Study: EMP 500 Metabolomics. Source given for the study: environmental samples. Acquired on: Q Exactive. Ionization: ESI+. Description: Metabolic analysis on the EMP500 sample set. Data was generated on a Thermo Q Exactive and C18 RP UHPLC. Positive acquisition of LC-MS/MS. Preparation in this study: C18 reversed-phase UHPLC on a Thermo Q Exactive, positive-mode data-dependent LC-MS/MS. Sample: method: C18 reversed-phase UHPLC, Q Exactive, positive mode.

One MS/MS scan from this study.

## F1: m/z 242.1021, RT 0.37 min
58.066	11	C3H8N+ (loss of C8H8O5)
70.065	14	C4H8N+ (loss of C7H8O5)
73.029	3	C3H5O2+ (loss of C8H11NO3)
84.045	3	C4H6NO+ (loss of C7H10O4)
84.081	9	C5H10N+ (loss of C6H6O5)
87.044	3	C4H7O2+ (loss of C7H9NO3)
99.044	3	C5H7O2+ (loss of C6H9NO3)
112.087	3
113.071	2
116.071	5	C5H10NO2+ (loss of C6H6O3)
128.107	6	C7H14NO+ (loss of C4H2O4)
128.951	3
144.102	2
152.071	6	C8H10NO2+ (loss of C3H6O3)
164.070	5	C9H10NO2+ (loss of C2H6O3)
173.012	4
178.086	3
179.081	3
191.023	4
196.097	65	C10H14NO3+ (loss of CH2O2)
197.102	4
219.018	3
223.144	5
224.090	5
224.127	5
225.088	3
225.124	4
242.102	100	C11H16NO5+ precursor
Interpretation: Likely formula C11H15NO5 ([M+H]+, ion C11H16NO5+).
